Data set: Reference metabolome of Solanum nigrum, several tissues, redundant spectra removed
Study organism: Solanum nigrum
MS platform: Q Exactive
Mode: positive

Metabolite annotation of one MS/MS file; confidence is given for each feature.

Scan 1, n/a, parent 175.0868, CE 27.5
mz 70.0660 abund 10.60 C4H8N+
mz 97.0291 abund 6.20
mz 98.9847 abund 22.60
mz 115.0546 abund 6.30 C9H7+ loss of CH4N2O
mz 130.0653 abund 100.00 C9H8N+ loss of CH3NO
mz 132.0446 abund 60.21 C8H6NO+ loss of C2H5N
mz 147.0637 abund 7.90
mz 157.0762 abund 38.99 C10H9N2+ loss of H2O
mz 158.0602 abund 76.81 C10H8NO+ loss of NH3
mz 175.0869 abund 27.39 C10H11N2O+ precursor
ID: The ion is C10H11N2O+.

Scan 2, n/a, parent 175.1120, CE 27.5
mz 91.0549 abund 29.91 C7H7+ loss of C5H8O
mz 98.9848 abund 50.29
mz 105.0704 abund 39.99 C8H9+ loss of C4H6O
mz 115.0546 abund 31.40 C9H7+ loss of C3H8O
mz 119.0859 abund 79.49 C9H11+ loss of C3H4O
mz 133.0649 abund 28.59 C9H9O+ loss of C3H6
mz 133.1014 abund 34.69 C10H13+ loss of C2H2O
mz 147.0805 abund 60.11 C10H11O+ loss of C2H4
mz 160.0520 abund 35.60
mz 175.1119 abund 100.00 C12H15O+ precursor
ID: The ion is C12H15O+.

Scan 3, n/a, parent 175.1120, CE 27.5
mz 57.0344 abund 100.00 C3H5O+
mz 91.0549 abund 18.60 C7H7+ loss of C5H8O
mz 98.9848 abund 78.91
mz 105.0705 abund 16.50 C8H9+ loss of C4H6O
mz 115.0546 abund 35.01 C9H7+ loss of C3H8O
mz 117.0704 abund 11.80 C9H9+ loss of C3H6O
mz 119.0860 abund 63.48 C9H11+ loss of C3H4O
mz 133.1013 abund 23.71 C10H13+ loss of C2H2O
mz 160.0522 abund 37.30
mz 175.1117 abund 46.51 C12H15O+ precursor
ID: The ion is C12H15O+.

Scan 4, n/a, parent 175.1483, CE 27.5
mz 55.0551 abund 5.70 C4H7+
mz 69.0707 abund 20.70 C5H9+
mz 81.0705 abund 5.40 C6H9+ loss of C7H10
mz 91.0548 abund 7.80 C7H7+ loss of C6H12
mz 105.0703 abund 20.90 C8H9+ loss of C5H10
mz 107.0862 abund 5.00 C8H11+ loss of C5H8
mz 119.0859 abund 75.98 C9H11+ loss of C4H8
mz 133.1013 abund 55.62 C10H13+ loss of C3H6
mz 147.1168 abund 8.90 C11H15+ loss of C2H4
mz 175.1483 abund 100.00 C13H19+ precursor
ID: The ion is C13H19+.
Candidates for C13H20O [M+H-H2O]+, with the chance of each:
- 2,5,5-trimethyl-1,3,6,7-tetrahydronaphthalen-2-ol, CC1(O)CC=C2C(=CCCC2(C)C)C1 0.12
- CC1=CC2=CC(O)CC(C)(C)C2CC1 (in silico) 0.03
- none of these 0.85

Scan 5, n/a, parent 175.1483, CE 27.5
mz 55.0552 abund 6.10 C4H7+
mz 69.0707 abund 18.30 C5H9+
mz 81.0705 abund 6.70 C6H9+ loss of C7H10
mz 91.0549 abund 8.70 C7H7+ loss of C6H12
mz 105.0703 abund 22.50 C8H9+ loss of C5H10
mz 119.0859 abund 72.71 C9H11+ loss of C4H8
mz 131.0858 abund 6.00 C10H11+ loss of C3H8
mz 133.1013 abund 59.91 C10H13+ loss of C3H6
mz 147.1170 abund 10.20 C11H15+ loss of C2H4
mz 175.1483 abund 100.00 C13H19+ precursor
ID: The ion is C13H19+.
Candidates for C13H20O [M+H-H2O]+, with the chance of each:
- 2,5,5-trimethyl-1,3,6,7-tetrahydronaphthalen-2-ol, CC1(O)CC=C2C(=CCCC2(C)C)C1 0.12
- CC1=CC2=CC(O)CC(C)(C)C2CC1 (in silico) 0.03
- none of these 0.85

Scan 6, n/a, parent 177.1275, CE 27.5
mz 67.0550 abund 21.30 C5H7+
mz 79.0549 abund 27.59 C6H7+ loss of C6H10O
mz 81.0706 abund 34.30 C6H9+ loss of C6H8O
mz 91.0548 abund 31.20 C7H7+ loss of C5H10O
mz 93.0705 abund 48.29 C7H9+ loss of C5H8O
mz 107.0860 abund 23.50 C8H11+ loss of C4H6O
mz 131.0857 abund 26.71 C10H11+ loss of C2H6O
mz 133.1013 abund 32.40 C10H13+ loss of C2H4O
mz 159.1170 abund 45.00 C12H15+ loss of H2O
mz 177.1275 abund 100.00 C12H17O+ precursor
ID: The ion is C12H17O+.

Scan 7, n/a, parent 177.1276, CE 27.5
mz 79.0549 abund 30.91 C6H7+ loss of C6H10O
mz 81.0706 abund 36.69 C6H9+ loss of C6H8O
mz 91.0548 abund 38.79 C7H7+ loss of C5H10O
mz 93.0705 abund 45.29 C7H9+ loss of C5H8O
mz 105.0704 abund 23.90 C8H9+ loss of C4H8O
mz 117.0702 abund 32.91 C9H9+ loss of C3H8O
mz 131.0857 abund 37.70 C10H11+ loss of C2H6O
mz 133.1013 abund 53.71 C10H13+ loss of C2H4O
mz 159.1170 abund 67.29 C12H15+ loss of H2O
mz 177.1275 abund 100.00 C12H17O+ precursor
ID: The ion is C12H17O+.

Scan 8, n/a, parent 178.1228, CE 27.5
mz 80.0501 abund 0.60
mz 91.0549 abund 0.80
mz 117.0703 abund 0.90
mz 118.0655 abund 6.20 C8H8N+ loss of C3H8O
mz 119.0733 abund 6.90 C8H9N+•
mz 134.0966 abund 52.69 C9H12N+ loss of C2H4O
mz 160.1125 abund 1.10
mz 162.0915 abund 1.60
mz 163.0992 abund 1.00
mz 178.1228 abund 100.00 C11H16NO+ precursor
ID: C11H16NO+; most likely C11H15NO as [M+H]+. No structure assigned.

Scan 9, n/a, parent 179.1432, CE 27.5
mz 67.0551 abund 31.59 C5H7+
mz 81.0706 abund 79.00 C6H9+ loss of C6H10O
mz 93.0705 abund 36.50 C7H9+ loss of C5H10O
mz 95.0861 abund 65.82 C7H11+ loss of C5H8O
mz 105.0703 abund 35.01 C8H9+ loss of C4H10O
mz 119.0859 abund 52.98 C9H11+ loss of C3H8O
mz 133.1013 abund 31.59 C10H13+ loss of C2H6O
mz 135.1170 abund 33.91 C10H15+ loss of C2H4O
mz 161.1326 abund 91.21 C12H17+ loss of H2O
mz 179.1431 abund 100.00 C12H19O+ precursor
ID: The ion is C12H19O+.
Candidates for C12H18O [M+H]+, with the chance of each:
- 2-(cyclohexen-1-yl)cyclohexan-1-one, O=C1CCCCC1C1=CCCCC1 0.11
- none of these 0.89

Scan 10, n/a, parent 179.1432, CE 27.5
mz 67.0551 abund 32.69 C5H7+
mz 83.0498 abund 39.60 C5H7O+ loss of C7H12
mz 95.0861 abund 100.00 C7H11+ loss of C5H8O
mz 105.0703 abund 27.39 C8H9+ loss of C4H10O
mz 107.0860 abund 32.50 C8H11+ loss of C4H8O
mz 109.1016 abund 39.79 C8H13+ loss of C4H6O
mz 121.1015 abund 27.49 C9H13+ loss of C3H6O
mz 123.0808 abund 45.70 C8H11O+ loss of C4H8
mz 151.1483 abund 41.50 C11H19+ loss of CO
mz 179.1431 abund 95.61 C12H19O+ precursor
ID: The ion is C12H19O+.

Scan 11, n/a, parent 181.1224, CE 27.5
mz 93.0705 abund 11.70 C7H9+ loss of C4H8O2
mz 95.0862 abund 10.50 C7H11+ loss of C4H6O2
mz 98.9759 abund 8.50
mz 107.0860 abund 24.19 C8H11+ loss of C3H6O2
mz 121.1015 abund 13.10 C9H13+ loss of C2H4O2
mz 135.1170 abund 32.79 C10H15+ loss of CH2O2
mz 139.0756 abund 5.60 C8H11O2+ loss of C3H6
mz 145.1014 abund 7.90 C11H13+ loss of 2 H2O
mz 163.1119 abund 23.40 C11H15O+ loss of H2O
mz 181.1225 abund 100.00 C11H17O2+ precursor
ID: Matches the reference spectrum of Dihydroactinidiolide. Formula C11H16O2, ion [M+H]+, structure CC1(C)CCCC2(C)OC(=O)C=C12.

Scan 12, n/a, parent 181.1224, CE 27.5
mz 57.0708 abund 30.59 C4H9+
mz 79.0550 abund 9.40 C6H7+
mz 83.0499 abund 55.08 C5H7O+ loss of C6H10O
mz 95.0499 abund 15.10 C6H7O+ loss of C5H10O
mz 97.0654 abund 30.49 C6H9O+ loss of C5H8O
mz 121.1016 abund 8.30 C9H13+ loss of C2H4O2
mz 125.0600 abund 90.48 C7H9O2+ loss of C4H8
mz 145.1013 abund 11.00 C11H13+ loss of 2 H2O
mz 163.1119 abund 100.00 C11H15O+ loss of H2O
mz 181.1225 abund 41.80 C11H17O2+ precursor
ID: The ion is C11H17O2+.

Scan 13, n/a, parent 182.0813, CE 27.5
mz 79.0550 abund 19.20 C6H7+
mz 81.0706 abund 28.39 C6H9+
mz 108.0813 abund 47.51 C7H10N+ loss of C2H2O3
mz 125.0600 abund 23.60 C7H9O2+ loss of C2H3NO
mz 126.0553 abund 26.90 C6H8NO2+ loss of C3H4O
mz 126.0916 abund 16.00 C7H12NO+ loss of C2O2
mz 136.0759 abund 76.71 C8H10NO+ loss of CH2O2
mz 154.0863 abund 26.90 C8H12NO2+ loss of CO
mz 164.0708 abund 78.32 C9H10NO2+ loss of H2O
mz 182.0813 abund 100.00 C9H12NO3+ precursor
ID: C9H12NO3+; most likely C9H11NO3 as [M+H]+. No structure assigned.

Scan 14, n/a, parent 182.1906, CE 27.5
mz 55.0551 abund 12.90 C4H7+
mz 83.0862 abund 23.21 C6H11+ loss of C6H13N
mz 95.0496 abund 1.70
mz 98.9760 abund 2.90
mz 100.1127 abund 20.90 C6H14N+ loss of C6H10
mz 116.9867 abund 2.30
mz 136.0757 abund 4.50
mz 154.0862 abund 1.80
mz 154.1237 abund 1.90
mz 182.1906 abund 100.00 C12H24N+ precursor
ID: The ion is C12H24N+.

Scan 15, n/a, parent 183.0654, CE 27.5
mz 53.0395 abund 15.10 C4H5+
mz 67.0551 abund 11.30 C5H7+
mz 81.0342 abund 11.50 C5H5O+
mz 91.0548 abund 4.40 C7H7+ benzyl/tropylium
mz 95.0497 abund 97.22 C6H7O+ loss of C3H4O3
mz 105.0452 abund 8.50
mz 123.0443 abund 100.00 C7H7O2+ loss of C2H4O2
mz 140.0469 abund 35.79 C7H8O3+•
mz 155.0704 abund 30.30 C8H11O3+ loss of CO
mz 183.0657 abund 9.10 C9H11O4+ precursor
ID: Level 2: Syringaldehyde | C9H10O4 | [M+H]+ | COc1cc(C=O)cc(OC)c1O

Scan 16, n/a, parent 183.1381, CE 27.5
mz 67.0551 abund 15.41 C5H7+
mz 81.0706 abund 58.98 C6H9+
mz 83.0862 abund 9.80 C6H11+
mz 95.0861 abund 13.10 C7H11+ loss of C4H8O2
mz 105.0703 abund 18.10 C8H9+ loss of C3H10O2
mz 119.0859 abund 10.70 C9H11+ loss of C2H8O2
mz 121.1015 abund 22.30 C9H13+ loss of C2H6O2
mz 123.1171 abund 100.00 C9H15+ loss of C2H4O2
mz 147.1169 abund 41.31 C11H15+ loss of 2 H2O
mz 165.1275 abund 26.81 C11H17O+ loss of H2O
ID: The ion is C11H19O2+.

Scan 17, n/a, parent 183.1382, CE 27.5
mz 67.0551 abund 7.60 C5H7+
mz 69.0707 abund 22.09 C5H9+
mz 71.0864 abund 26.10 C5H11+
mz 81.0706 abund 15.60 C6H9+
mz 85.0655 abund 26.71 C5H9O+ loss of C6H10O
mz 95.0497 abund 6.90 C6H7O+ loss of C5H12O
mz 95.0861 abund 12.20 C7H11+ loss of C4H8O2
mz 99.0810 abund 17.90 C6H11O+ loss of C5H8O
mz 123.0444 abund 7.00
mz 155.1432 abund 100.00 C10H19O+ loss of CO
ID: The ion is C11H19O2+.
Candidates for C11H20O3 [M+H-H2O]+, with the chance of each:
- 4-heptanoyl butyric acid, CCCCCCC(=O)CCCC(=O)O 0.32
- none of these 0.68

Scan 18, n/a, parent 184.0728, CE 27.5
mz 60.0817 abund 14.70 C3H10N+ protonated trimethylamine
mz 71.0738 abund 7.50
mz 86.0971 abund 80.52 C5H12N+ loss of H3PO4
mz 98.9847 abund 10.90 H4O4P+ loss of C5H11N
mz 101.9504 abund 20.20
mz 104.1075 abund 3.70 C5H14NO+ choline
mz 119.9606 abund 6.60
mz 125.0001 abund 65.28 C2H6O4P+ loss of C3H9N
mz 137.9707 abund 3.20
mz 184.0735 abund 100.00 C5H15NO4P+ precursor
ID: C5H15NO4P, seen as [M]+. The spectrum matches Phosphocholine, C[N+](C)(C)CCOP(=O)(O)O (MSI level 2).

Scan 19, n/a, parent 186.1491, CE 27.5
mz 55.0551 abund 3.10
mz 83.0498 abund 25.90 C5H7O+
mz 84.0815 abund 1.70
mz 85.0292 abund 1.70
mz 114.0553 abund 1.80
mz 121.0081 abund 1.70
mz 127.0756 abund 100.00 C7H11O2+ loss of C3H9N
mz 163.0181 abund 4.10
mz 181.0287 abund 3.40
mz 186.1489 abund 7.00 C10H20NO2+ precursor
ID: C10H20NO2+; most likely C10H20NO2 as [M]+. No structure assigned.
Candidates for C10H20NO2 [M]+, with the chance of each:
- Senecioylcholine, CC(C)=CC(=O)OCC[N+](C)(C)C 0.07
- trimethyl-[2-(2-methylbut-2-enoyloxy)ethyl]azanium, CC=C(C)C(=O)OCC[N+](C)(C)C 0.06
- none of these 0.87

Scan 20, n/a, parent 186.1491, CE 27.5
mz 55.0551 abund 2.10
mz 83.0499 abund 24.69 C5H7O+
mz 127.0756 abund 100.00 C7H11O2+ loss of C3H9N
mz 144.0772 abund 1.20
mz 163.0187 abund 1.10
mz 186.1491 abund 6.60 C10H20NO2+ precursor
ID: The ion is C10H20NO2+.

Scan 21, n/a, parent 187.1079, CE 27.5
mz 55.0552 abund 19.30 C4H7+
mz 72.0816 abund 100.00 C4H10N+
mz 82.0658 abund 28.10 C5H8N+
mz 96.0814 abund 13.60 C6H10N+ loss of C2H5NO3
mz 98.0242 abund 14.00 C4H4NO2+ loss of C4H11NO
mz 124.0760 abund 9.70 C7H10NO+ loss of CH5NO2
mz 127.0868 abund 33.79 C6H11N2O+ loss of C2H4O2
mz 128.0708 abund 9.70 C6H10NO2+ loss of C2H5NO
mz 142.0864 abund 65.92 C7H12NO2+ loss of CH3NO
mz 187.1082 abund 15.80 C8H15N2O3+ precursor
ID: The ion is C8H15N2O3+. Likely class: Carboxylic acids and derivatives.
Candidates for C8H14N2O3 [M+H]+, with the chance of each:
- 2-(5,5-dimethyl-3-oxopiperazin-2-yl)acetic acid, CC1(C)CNC(CC(=O)O)C(=O)N1 0.14
- none of these 0.86

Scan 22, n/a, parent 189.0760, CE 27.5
mz 55.0551 abund 3.90 C4H7+
mz 69.0707 abund 7.40 C5H9+
mz 79.0550 abund 22.20 C6H7+
mz 81.0706 abund 16.80 C6H9+
mz 83.0499 abund 6.50 C5H7O+
mz 97.0654 abund 33.40 C6H9O+ loss of C2H4O4
mz 109.0653 abund 13.90 C7H9O+ loss of CH4O4
mz 125.0600 abund 100.00 C7H9O2+ loss of CH2O2 + H2O
mz 153.0548 abund 44.09 C8H9O3+ loss of 2 H2O
mz 171.0654 abund 6.50 C8H11O4+ loss of H2O
ID: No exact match. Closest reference: Quinic acid, O=C(O)C1(O)CC(O)C(O)C(O)C1 ([M+H-H2O]+ 175.0601), shifted by +14.0157 (+CH2). Ion formula C8H13O5+. Likely change: one more CH2 (methylated form or homolog). The link is tentative.

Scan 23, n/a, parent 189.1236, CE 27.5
mz 79.0550 abund 5.10 C6H7+
mz 81.0706 abund 4.90 C6H9+
mz 86.0971 abund 100.00 C5H12N+
mz 97.0653 abund 9.90 C6H9O+ loss of C2H8N2O2
mz 117.0025 abund 4.50
mz 125.0600 abund 22.30 C7H9O2+ loss of CH8N2O
mz 126.0076 abund 5.90
mz 132.1022 abund 45.29 C6H14NO2+ loss of C2H3NO
mz 143.1181 abund 26.61 C7H15N2O+ loss of CH2O2
mz 153.0548 abund 13.40
ID: C8H17N2O3+; most likely C8H16N2O3 as [M+H]+. No structure assigned.
Candidates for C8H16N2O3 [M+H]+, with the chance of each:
- Gly-Ile, CCC(C)C(NC(=O)CN)C(=O)O 0.15
- Gly-Leu, CC(C)CC(NC(=O)CN)C(=O)O 0.12
- none of these 0.73

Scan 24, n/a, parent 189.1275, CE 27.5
mz 105.0703 abund 16.10 C8H9+ loss of C5H8O
mz 119.0858 abund 27.91 C9H11+ loss of C4H6O
mz 131.0857 abund 12.00 C10H11+ loss of C3H6O
mz 147.1170 abund 34.30 C11H15+ loss of C2H2O
mz 156.0935 abund 15.10 C12H12+•
mz 159.0806 abund 14.50 C11H11O+ loss of C2H6
mz 171.1170 abund 15.91 C13H15+ loss of H2O
mz 174.0678 abund 10.20
mz 174.1040 abund 18.01 C12H14O+•
mz 189.1274 abund 100.00 C13H17O+ precursor
ID: The ion is C13H17O+.

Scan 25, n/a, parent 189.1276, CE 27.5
mz 105.0704 abund 14.20 C8H9+ loss of C5H8O
mz 119.0858 abund 21.90 C9H11+ loss of C4H6O
mz 145.1013 abund 18.01 C11H13+ loss of C2H4O
mz 147.1170 abund 16.89 C11H15+ loss of C2H2O
mz 156.0936 abund 33.91 C12H12+•
mz 159.1171 abund 10.00 C12H15+ loss of CH2O
mz 161.1327 abund 7.40 C12H17+ loss of CO
mz 171.1170 abund 48.19 C13H15+ loss of H2O
mz 174.1042 abund 14.60 C12H14O+•
mz 189.1275 abund 100.00 C13H17O+ precursor
ID: The ion is C13H17O+.

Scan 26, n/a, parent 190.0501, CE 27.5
mz 116.0499 abund 2.90
mz 144.0446 abund 3.90
mz 162.0551 abund 100.00 C9H8NO2+ loss of CO
mz 190.0501 abund 47.71 C10H8NO3+ precursor
ID: C10H8NO3+; most likely C10H7NO3 as [M+H]+. No structure assigned. Likely class: Quinolines and derivatives.
Candidates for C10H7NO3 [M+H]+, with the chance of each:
- Kynurenic acid, O=C(O)c1cc(=O)c2ccccc2[nH]1 0.30
- 8-hydroxy-2-quinolinecarboxylic acid, O=C(O)c1ccc2cccc(O)c2n1 0.06
- none of these 0.64

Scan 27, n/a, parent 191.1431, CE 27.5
mz 79.0550 abund 20.10 C6H7+
mz 93.0704 abund 21.80 C7H9+ loss of C6H10O
mz 105.0703 abund 34.40 C8H9+ loss of C5H10O
mz 107.0860 abund 83.69 C8H11+ loss of C5H8O
mz 131.0857 abund 28.91 C10H11+ loss of C3H8O
mz 133.1013 abund 45.41 C10H13+ loss of C3H6O
mz 135.0806 abund 25.39 C9H11O+ loss of C4H8
mz 147.1169 abund 30.20 C11H15+ loss of C2H4O
mz 173.1326 abund 36.69 C13H17+ loss of H2O
mz 191.1431 abund 100.00 C13H19O+ precursor
ID: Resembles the [M+H-2H2O]+ spectrum of Dihydrojasmonic Acid (CCCCCC1C(=O)CCC1CC(=O)O, m/z 177.1274); the precursor differs by +CH2. Ion formula C13H19O+. Likely change: one more CH2 (methylated form or homolog). Treat the relationship as a lead only.

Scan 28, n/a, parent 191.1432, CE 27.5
mz 91.0549 abund 33.01 C7H7+
mz 105.0703 abund 42.70 C8H9+ loss of C5H10O
mz 107.0860 abund 41.41 C8H11+ loss of C5H8O
mz 119.0859 abund 34.69 C9H11+ loss of C4H8O
mz 121.1015 abund 35.11 C9H13+ loss of C4H6O
mz 131.0857 abund 73.39 C10H11+ loss of C3H8O
mz 133.1014 abund 41.70 C10H13+ loss of C3H6O
mz 145.1013 abund 48.10 C11H13+ loss of C2H6O
mz 173.1327 abund 100.00 C13H17+ loss of H2O
mz 191.1431 abund 91.02 C13H19O+ precursor
ID: The ion is C13H19O+.

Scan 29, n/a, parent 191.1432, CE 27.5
mz 91.0548 abund 25.00 C7H7+
mz 105.0704 abund 31.10 C8H9+ loss of C5H10O
mz 107.0860 abund 37.79 C8H11+ loss of C5H8O
mz 119.0859 abund 25.20 C9H11+ loss of C4H8O
mz 121.1015 abund 24.19 C9H13+ loss of C4H6O
mz 131.0858 abund 44.09 C10H11+ loss of C3H8O
mz 135.0806 abund 24.80 C9H11O+ loss of C4H8
mz 145.1013 abund 24.50 C11H13+ loss of C2H6O
mz 173.1327 abund 44.80 C13H17+ loss of H2O
mz 191.1432 abund 100.00 C13H19O+ precursor
ID: The ion is C13H19O+.
Candidates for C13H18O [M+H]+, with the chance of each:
- 4-(2,6,6-trimethylcyclohex-2-en-1-ylidene)but-3-en-2-one, CC(=O)C=C=C1C(C)=CCCC1(C)C 0.23
- 4-(6,6-dimethyl-2-bicyclo[3.1.1]hept-2-enyl)but-3-en-2-one, CC(=O)C=CC1=CCC2CC1C2(C)C 0.08
- none of these 0.69

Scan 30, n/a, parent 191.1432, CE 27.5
mz 93.0705 abund 29.71 C7H9+ loss of C6H10O
mz 105.0704 abund 33.69 C8H9+ loss of C5H10O
mz 107.0860 abund 40.41 C8H11+ loss of C5H8O
mz 109.1017 abund 34.40 C8H13+ loss of C5H6O
mz 121.1015 abund 27.59 C9H13+ loss of C4H6O
mz 131.0858 abund 58.20 C10H11+ loss of C3H8O
mz 135.0807 abund 39.70 C9H11O+ loss of C4H8
mz 145.1015 abund 36.50 C11H13+ loss of C2H6O
mz 173.1328 abund 87.60 C13H17+ loss of H2O
mz 191.1432 abund 100.00 C13H19O+ precursor
ID: Level 3: related to the [M+H]+ ion of b-Caryophyllene oxide, C=C1CCC2OC2(C)CCC2C1CC2(C)C, with -C2H6 (-30.0470 Da). Ion C13H19O+, neutral C13H18O. The link is tentative.

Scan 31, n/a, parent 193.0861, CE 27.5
mz 79.0549 abund 20.40 C6H7+
mz 81.0342 abund 54.88 C5H5O+
mz 81.0706 abund 17.70 C6H9+
mz 95.0497 abund 22.50 C6H7O+ loss of C5H6O2
mz 105.0703 abund 95.21 C8H9+ loss of C3H4O3
mz 109.0652 abund 21.70 C7H9O+ loss of C4H4O2
mz 115.0546 abund 20.30 C9H7+ loss of C2H6O3
mz 133.0650 abund 80.42 C9H9O+ loss of C2H4O2
mz 161.0599 abund 100.00 C10H9O2+ loss of CH4O
mz 175.1118 abund 21.00
ID: The ion is C11H13O3+.

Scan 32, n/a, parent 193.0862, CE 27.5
mz 67.0551 abund 21.92 C5H7+
mz 79.0550 abund 23.80 C6H7+
mz 81.0342 abund 100.00 C5H5O+
mz 91.0549 abund 22.50 C7H7+
mz 95.0498 abund 39.76 C6H7O+ loss of C5H6O2
mz 105.0704 abund 71.26 C8H9+ loss of C3H4O3
mz 133.0286 abund 47.91 C8H5O2+ loss of C3H8O
mz 133.0650 abund 57.62 C9H9O+ loss of C2H4O2
mz 161.0599 abund 69.38 C10H9O2+ loss of CH4O
mz 178.0262 abund 29.75
ID: The ion is C11H13O3+.

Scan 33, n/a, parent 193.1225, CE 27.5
mz 67.0551 abund 33.79 C5H7+
mz 79.0549 abund 63.18 C6H7+
mz 81.0342 abund 43.70 C5H5O+
mz 91.0548 abund 88.09 C7H7+
mz 93.0704 abund 100.00 C7H9+
mz 95.0497 abund 29.81 C6H7O+ loss of C6H10O
mz 105.0703 abund 48.71 C8H9+ loss of C4H8O2
mz 133.1013 abund 88.72 C10H13+ loss of C2H4O2
mz 147.1169 abund 29.30 C11H15+ loss of CH2O2
mz 193.1224 abund 35.30 C12H17O2+ precursor
ID: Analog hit: Dihydrojasmonic Acid | CCCCCC1C(=O)CCC1CC(=O)O | [M+H-H2O]+ | delta -2.0157 | -H2. That gives C12H17O2+. The link is tentative.

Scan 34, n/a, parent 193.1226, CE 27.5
mz 67.0551 abund 42.70 C5H7+
mz 79.0549 abund 42.31 C6H7+
mz 81.0342 abund 100.00 C5H5O+
mz 91.0549 abund 66.99 C7H7+
mz 93.0705 abund 40.70 C7H9+
mz 95.0497 abund 45.80 C6H7O+ loss of C6H10O
mz 105.0704 abund 47.90 C8H9+ loss of C4H8O2
mz 133.1014 abund 77.49 C10H13+ loss of C2H4O2
mz 175.1120 abund 35.89 C12H15O+ loss of H2O
mz 193.1225 abund 38.21 C12H17O2+ precursor
ID: The ion is C12H17O2+.

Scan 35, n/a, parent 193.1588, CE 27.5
mz 69.0707 abund 25.61 C5H9+
mz 81.0706 abund 23.00 C6H9+
mz 93.0705 abund 27.81 C7H9+
mz 95.0497 abund 28.00 C6H7O+ loss of C7H14
mz 107.0860 abund 28.91 C8H11+ loss of C5H10O
mz 109.0652 abund 100.00 C7H9O+ loss of C6H12
mz 133.1014 abund 21.90 C10H13+ loss of C3H8O
mz 135.1169 abund 37.50 C10H15+ loss of C3H6O
mz 175.1483 abund 38.70 C13H19+ loss of H2O
mz 193.1589 abund 76.12 C13H21O+ precursor
ID: The ion is C13H21O+.
Candidates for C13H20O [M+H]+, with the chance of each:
- Ionone, CC(=O)C=CC1C(C)=CCCC1(C)C 0.39
- pseudoionone, CC(=O)C=CC=C(C)CCC=C(C)C 0.10
- 7-methyl-4-propan-2-yl-1,3,3a,4,5,7a-hexahydroinden-2-one, CC1=CCC(C(C)C)C2CC(=O)CC12 0.04
- none of these 0.47

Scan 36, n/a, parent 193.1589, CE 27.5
mz 67.0551 abund 26.10 C5H7+
mz 81.0342 abund 100.00 C5H5O+
mz 81.0706 abund 26.29 C6H9+
mz 95.0497 abund 43.80 C6H7O+ loss of C7H14
mz 109.0652 abund 29.91 C7H9O+ loss of C6H12
mz 119.0859 abund 27.39 C9H11+ loss of C4H10O
mz 133.1013 abund 36.01 C10H13+ loss of C3H8O
mz 135.1169 abund 29.81 C10H15+ loss of C3H6O
mz 175.1483 abund 27.39 C13H19+ loss of H2O
mz 193.1589 abund 49.71 C13H21O+ precursor
ID: The ion is C13H21O+.
Candidates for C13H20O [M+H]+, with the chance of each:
- Ionone, CC(=O)C=CC1C(C)=CCCC1(C)C 0.39
- pseudoionone, CC(=O)C=CC=C(C)CCC=C(C)C 0.10
- 7-methyl-4-propan-2-yl-1,3,3a,4,5,7a-hexahydroinden-2-one, CC1=CCC(C(C)C)C2CC(=O)CC12 0.04
- none of these 0.47

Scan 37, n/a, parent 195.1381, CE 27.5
mz 67.0551 abund 73.39 C5H7+
mz 79.0549 abund 41.99 C6H7+
mz 81.0706 abund 100.00 C6H9+
mz 91.0549 abund 38.50 C7H7+
mz 93.0705 abund 59.91 C7H9+
mz 95.0861 abund 30.40 C7H11+
mz 107.0860 abund 29.81 C8H11+ loss of C4H8O2
mz 133.1014 abund 27.00 C10H13+ loss of C2H6O2
mz 135.1170 abund 28.81 C10H15+ loss of C2H4O2
mz 163.0392 abund 28.00
ID: The ion is C12H19O2+.

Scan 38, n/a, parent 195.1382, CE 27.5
mz 93.0705 abund 19.60 C7H9+
mz 95.0861 abund 27.00 C7H11+
mz 107.0860 abund 25.71 C8H11+ loss of C4H8O2
mz 117.0339 abund 25.90
mz 135.1170 abund 29.00 C10H15+ loss of C2H4O2
mz 137.0963 abund 100.00 C9H13O+ loss of C3H6O
mz 145.0286 abund 49.29
mz 177.0548 abund 66.41
mz 177.1276 abund 32.59 C12H17O+ loss of H2O
mz 195.1382 abund 21.59 C12H19O2+ precursor
ID: The ion is C12H19O2+.
